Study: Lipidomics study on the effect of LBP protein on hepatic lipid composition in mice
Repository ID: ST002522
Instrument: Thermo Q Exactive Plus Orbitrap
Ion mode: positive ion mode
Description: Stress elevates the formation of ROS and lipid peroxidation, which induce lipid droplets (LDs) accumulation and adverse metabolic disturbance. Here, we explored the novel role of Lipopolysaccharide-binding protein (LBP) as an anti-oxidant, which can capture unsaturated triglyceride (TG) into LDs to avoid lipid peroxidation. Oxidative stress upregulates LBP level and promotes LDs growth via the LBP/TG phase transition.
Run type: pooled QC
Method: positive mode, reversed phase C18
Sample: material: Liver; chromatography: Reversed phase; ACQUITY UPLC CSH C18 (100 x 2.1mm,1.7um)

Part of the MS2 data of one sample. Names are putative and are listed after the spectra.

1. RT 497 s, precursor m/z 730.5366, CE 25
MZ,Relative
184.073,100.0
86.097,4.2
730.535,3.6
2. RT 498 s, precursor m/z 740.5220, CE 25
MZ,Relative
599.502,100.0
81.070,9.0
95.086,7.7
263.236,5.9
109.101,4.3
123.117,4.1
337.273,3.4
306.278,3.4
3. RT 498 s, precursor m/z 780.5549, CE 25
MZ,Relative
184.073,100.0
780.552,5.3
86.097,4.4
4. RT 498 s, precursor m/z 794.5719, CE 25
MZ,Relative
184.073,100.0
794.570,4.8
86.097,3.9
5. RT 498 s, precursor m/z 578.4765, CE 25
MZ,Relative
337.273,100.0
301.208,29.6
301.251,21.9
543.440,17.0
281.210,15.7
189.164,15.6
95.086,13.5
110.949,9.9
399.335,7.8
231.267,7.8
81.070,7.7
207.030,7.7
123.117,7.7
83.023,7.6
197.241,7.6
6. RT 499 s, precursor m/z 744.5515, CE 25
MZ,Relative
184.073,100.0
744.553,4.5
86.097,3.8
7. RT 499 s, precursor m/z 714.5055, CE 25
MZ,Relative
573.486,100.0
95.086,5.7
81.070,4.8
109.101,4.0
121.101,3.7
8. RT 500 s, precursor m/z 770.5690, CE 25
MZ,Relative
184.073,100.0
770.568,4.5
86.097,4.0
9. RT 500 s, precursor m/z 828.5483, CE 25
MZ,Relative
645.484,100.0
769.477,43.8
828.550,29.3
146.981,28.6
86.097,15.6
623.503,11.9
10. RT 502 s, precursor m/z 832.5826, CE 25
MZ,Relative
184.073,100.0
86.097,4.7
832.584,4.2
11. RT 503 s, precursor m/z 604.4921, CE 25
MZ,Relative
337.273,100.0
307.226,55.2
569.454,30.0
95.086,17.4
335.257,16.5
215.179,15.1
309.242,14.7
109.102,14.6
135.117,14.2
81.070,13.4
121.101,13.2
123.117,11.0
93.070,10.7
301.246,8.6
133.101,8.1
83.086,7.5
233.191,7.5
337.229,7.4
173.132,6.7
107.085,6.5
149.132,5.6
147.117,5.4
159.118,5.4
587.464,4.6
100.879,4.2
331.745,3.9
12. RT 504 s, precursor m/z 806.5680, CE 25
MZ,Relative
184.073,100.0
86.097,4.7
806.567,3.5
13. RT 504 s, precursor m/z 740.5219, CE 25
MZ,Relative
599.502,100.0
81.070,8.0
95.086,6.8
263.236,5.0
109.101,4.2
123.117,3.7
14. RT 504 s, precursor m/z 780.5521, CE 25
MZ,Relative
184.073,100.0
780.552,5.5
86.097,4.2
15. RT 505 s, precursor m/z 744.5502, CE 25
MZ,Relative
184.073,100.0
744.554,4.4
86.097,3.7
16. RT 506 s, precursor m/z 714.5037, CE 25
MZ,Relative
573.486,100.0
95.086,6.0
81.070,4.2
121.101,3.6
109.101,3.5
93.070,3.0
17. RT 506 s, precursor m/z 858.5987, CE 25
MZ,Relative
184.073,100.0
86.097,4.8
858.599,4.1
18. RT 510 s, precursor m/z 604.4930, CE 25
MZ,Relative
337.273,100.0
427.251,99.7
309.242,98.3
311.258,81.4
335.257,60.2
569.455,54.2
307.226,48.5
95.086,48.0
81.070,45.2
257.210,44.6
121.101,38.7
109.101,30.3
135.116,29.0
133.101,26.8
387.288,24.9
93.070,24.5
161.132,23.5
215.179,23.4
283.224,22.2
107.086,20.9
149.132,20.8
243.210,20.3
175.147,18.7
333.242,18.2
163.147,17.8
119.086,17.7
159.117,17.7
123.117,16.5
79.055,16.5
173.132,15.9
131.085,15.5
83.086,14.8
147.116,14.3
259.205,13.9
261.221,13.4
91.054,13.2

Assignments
1 (730.5366): [M+H]+ of PC 32:2, C40H76NO8P (rule-based lipid annotation). Sum composition; the individual chains are not resolved.
Peak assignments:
730.535 precursor
184.073 C5H15NO4P+
86.097 C5H12N+
2 (740.5220): Level 3: PE 36:4 | C41H74NO8P | [M+H]+. Sum composition; the individual chains are not resolved.
Peak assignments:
599.502 C39H67O4+
263.236 C18H31O+
123.117 C9H15+
109.101 C8H13+
95.086 C7H11+
81.070 C6H9+
3 (780.5549): C44H79NO8P+; most likely C44H78NO8P as [M+H]+. No structure assigned. Class: Glycerophospholipids. Estimated probability 1.00.
Peak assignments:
780.552 precursor
184.073 C5H15NO4P+
86.097 C5H12N+
4 (794.5719): C45H81NO8P+; most likely C45H80NO8P as [M+H]+. No structure assigned. Estimated probability 1.00.
Peak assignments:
794.570 precursor
184.073 C5H15NO4P+
5 (578.4765): diacylglycerol; DG 14:2_18:2; C35H60O5; [M+NH4]+. Chain lengths come from the fragments; sn-positions and double-bond positions are open.
Peak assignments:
543.440 C35H59O4+ (H2O + NH3 lost)
337.273 C21H37O3+
189.164 C14H21+
123.117 C9H15+
95.086 C7H11+
81.070 C6H9+
6 (744.5515): C41H79NO8P+; most likely C41H78NO8P as [M+H]+. No structure assigned.
Peak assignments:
744.553 precursor
184.073 C5H15NO4P+
7 (714.5055): [M+H]+ of PE 34:3, C39H72NO8P (rule-based lipid annotation). Sum composition; the individual chains are not resolved.
Peak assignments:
573.486 C37H65O4+
109.101 C8H13+
95.086 C7H11+
81.070 C6H9+
8 (770.5690): Composition C43H81NO8P+; not identified further. Class: Glycerophospholipids.
Peak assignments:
770.568 precursor
184.073 C5H15NO4P+
9 (828.5483): C46H80NNaO8P+; most likely C46H80NO8P as [M+Na]+. No structure assigned. Estimated probability 0.97.
Peak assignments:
828.550 precursor
769.477 C43H71NaO8P+ (C3H9N lost)
146.981 C2H5NaO4P+
86.097 C5H12N+
10 (832.5826): C48H83NO8P+; most likely C48H82NO8P as [M+H]+. No structure assigned. Class: Glycerophospholipids. Estimated probability 0.99.
Peak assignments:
832.584 precursor
184.073 C5H15NO4P+
86.097 C5H12N+
11 (604.4921): Lipid: DG 16:3_18:2 (C37H62O5, [M+NH4]+). Chain lengths come from the fragments; sn-positions and double-bond positions are open.
Peak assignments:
337.273 C21H37O3+
307.226 C19H31O3+
233.191 C16H25O+
215.179 C16H23+
173.132 C13H17+
159.118 C12H15+
149.132 C11H17+
147.117 C11H15+
135.117 C10H15+
133.101 C10H13+
123.117 C9H15+
121.101 C9H13+
109.102 C8H13+
107.085 C8H11+
95.086 C7H11+
93.070 C7H9+
83.086 C6H11+
81.070 C6H9+
12 (806.5680): [M+H]+ of PC 38:6, C46H80NO8P.
Peak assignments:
806.567 precursor
184.073 C5H15NO4P+
86.097 C5H12N+
13 (740.5219): Lipid: PE 36:4 (C41H74NO8P, [M+H]+).
Peak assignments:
599.502 C39H67O4+
263.236 C18H31O+
109.101 C8H13+
95.086 C7H11+
81.070 C6H9+
14 (780.5521): C44H79NO8P+; most likely C44H78NO8P as [M+H]+. No structure assigned.
Peak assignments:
780.552 precursor
184.073 C5H15NO4P+
86.097 C5H12N+
15 (744.5502): C41H79NO8P+; most likely C41H78NO8P as [M+H]+. No structure assigned.
Peak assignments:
744.554 precursor
184.073 C5H15NO4P+
16 (714.5037): [M+H]+ of PE 34:3, C39H72NO8P (rule-based lipid annotation). Only the total of carbons and double bonds is known.
Peak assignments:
573.486 C37H65O4+
95.086 C7H11+
81.070 C6H9+
17 (858.5987): C50H85NO8P+; most likely C50H84NO8P as [M+H]+. No structure assigned. Class: Glycerophospholipids.
Peak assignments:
858.599 precursor
184.073 C5H15NO4P+
86.097 C5H12N+
18 (604.4930): Lipid: DG 34:5 (C37H62O5, [M+NH4]+). Sum composition; the individual chains are not resolved.
Peak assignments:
569.455 C37H61O4+ (H2O + NH3 lost)
387.288 C25H39O3+
335.257 C21H35O3+
333.242 C21H33O3+
311.258 C19H35O3+
307.226 C19H31O3+
261.221 C18H29O+
243.210 C18H27+
215.179 C16H23+
163.147 C12H19+
161.132 C12H17+
159.117 C12H15+
149.132 C11H17+
147.116 C11H15+
135.116 C10H15+
133.101 C10H13+
131.085 C10H11+
123.117 C9H15+
121.101 C9H13+
119.086 C9H11+
109.101 C8H13+
107.086 C8H11+
95.086 C7H11+
93.070 C7H9+
91.054 C7H7+
83.086 C6H11+
81.070 C6H9+
79.055 C6H7+
